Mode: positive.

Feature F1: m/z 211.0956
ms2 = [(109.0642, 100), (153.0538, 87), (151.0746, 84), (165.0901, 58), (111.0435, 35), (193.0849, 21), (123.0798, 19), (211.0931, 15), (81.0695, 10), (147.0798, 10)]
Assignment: The ion is C11H15O4+. (p = 1.00). RT 3.5 min.
Peak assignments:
  211.0931 precursor
  193.0849 C11H13O3+
  165.0901 C10H13O2+
  153.0538 C8H9O3+
  151.0746 C9H11O2+
  147.0798 C10H11O+
  123.0798 C8H11O+
  111.0435 C6H7O2+
  109.0642 C7H9O+
  81.0695 C6H9+

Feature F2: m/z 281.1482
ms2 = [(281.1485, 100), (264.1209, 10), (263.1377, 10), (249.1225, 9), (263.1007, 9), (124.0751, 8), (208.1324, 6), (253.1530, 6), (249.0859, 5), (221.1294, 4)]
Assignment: Ion formula probably C14H21N2O4+. (p = 0.88). RT 3.4 min.
Peak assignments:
  281.1485 precursor
  264.1209 C14H18NO4+
  263.1377 C14H19N2O3+
  253.1530 C13H21N2O3+
  249.1225 C13H17N2O3+
  208.1324 C12H18NO2+
  124.0751 C7H10NO+

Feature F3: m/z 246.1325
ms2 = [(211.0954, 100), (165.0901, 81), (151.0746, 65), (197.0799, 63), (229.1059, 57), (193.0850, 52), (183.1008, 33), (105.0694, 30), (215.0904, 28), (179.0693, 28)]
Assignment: The ion is C11H20NO5+. (p = 1.00). RT 3.5 min.
Peak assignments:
  229.1059 C11H17O5+
  215.0904 C10H15O5+
  211.0954 C11H15O4+
  197.0799 C10H13O4+
  193.0850 C11H13O3+
  183.1008 C10H15O3+
  179.0693 C10H11O3+
  165.0901 C10H13O2+
  151.0746 C9H11O2+
  105.0694 C8H9+

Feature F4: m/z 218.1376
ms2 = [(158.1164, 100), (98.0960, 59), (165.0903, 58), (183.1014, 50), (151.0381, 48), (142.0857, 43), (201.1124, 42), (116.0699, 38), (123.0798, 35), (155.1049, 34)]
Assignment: The ion is C10H20NO4+. (p = 1.00). RT 3.4 min.
Peak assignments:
  183.1014 C10H15O3+
  165.0903 C10H13O2+
  158.1164 C8H16NO2+
  155.1049 C9H15O2+
  123.0798 C8H11O+

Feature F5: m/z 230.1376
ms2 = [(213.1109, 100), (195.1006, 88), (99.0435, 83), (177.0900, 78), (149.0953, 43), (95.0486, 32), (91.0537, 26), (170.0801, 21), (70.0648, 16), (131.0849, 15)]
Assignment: The ion is C11H20NO4+. (p = 1.00). RT 3.5 min.
Peak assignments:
  213.1109 C11H17O4+
  195.1006 C11H15O3+
  177.0900 C11H13O2+
  170.0801 C8H12NO3+
  149.0953 C10H13O+
  131.0849 C10H11+
  99.0435 C5H7O2+
  95.0486 C6H7O+
  91.0537 C7H7+

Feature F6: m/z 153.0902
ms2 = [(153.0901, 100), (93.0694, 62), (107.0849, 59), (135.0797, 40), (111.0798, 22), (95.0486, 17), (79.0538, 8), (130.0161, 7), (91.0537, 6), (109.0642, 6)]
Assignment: The ion is C9H13O2+. May be an in-source fragment. (p = 1.00). RT 3.4 min.
Peak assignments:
  153.0901 precursor
  135.0797 C9H11O+
  111.0798 C7H11O+
  109.0642 C7H9O+
  107.0849 C8H11+
  95.0486 C6H7O+
  93.0694 C7H9+
  91.0537 C7H7+
  79.0538 C6H7+

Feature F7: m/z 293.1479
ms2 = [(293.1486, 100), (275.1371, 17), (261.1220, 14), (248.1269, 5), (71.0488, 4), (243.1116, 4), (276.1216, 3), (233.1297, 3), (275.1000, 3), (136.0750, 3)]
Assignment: The ion is C15H21N2O4+. (p = 0.99). RT 3.5 min.
Peak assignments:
  293.1486 precursor
  276.1216 C15H18NO4+
  275.1371 C15H19N2O3+
  261.1220 C14H17N2O3+
  248.1269 C14H18NO3+
  243.1116 C14H15N2O2+
  136.0750 C8H10NO+
  71.0488 C4H7O+

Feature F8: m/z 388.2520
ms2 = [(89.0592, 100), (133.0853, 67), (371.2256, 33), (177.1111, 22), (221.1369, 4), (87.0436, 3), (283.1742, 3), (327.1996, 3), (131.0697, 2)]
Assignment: [M+NH4]+ of C16H34O9: Octaethylene glycol, OCCOCCOCCOCCOCCOCCOCCOCCO. Likely class: Organooxygen compounds. (p = 0.92). RT 3.4 min.
Peak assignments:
  371.2256 C16H35O9+
  177.1111 C8H17O4+
  133.0853 C6H13O3+
  89.0592 C4H9O2+
Candidates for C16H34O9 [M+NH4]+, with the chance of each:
  Octaethylene glycol, OCCOCCOCCOCCOCCOCCOCCOCCO: 92%
  none of these: 8%

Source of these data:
Listed for the study as a whole: environmental samples, Synechococcus
Mass spectrometer: Q Exactive Plus
Preparation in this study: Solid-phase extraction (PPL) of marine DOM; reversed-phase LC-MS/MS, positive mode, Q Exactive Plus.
Method: positive mode MS2, Q Exactive Plus
Material: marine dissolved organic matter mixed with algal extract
Title: DOM Inter-Laboratory-LCMS-2021-Lab030
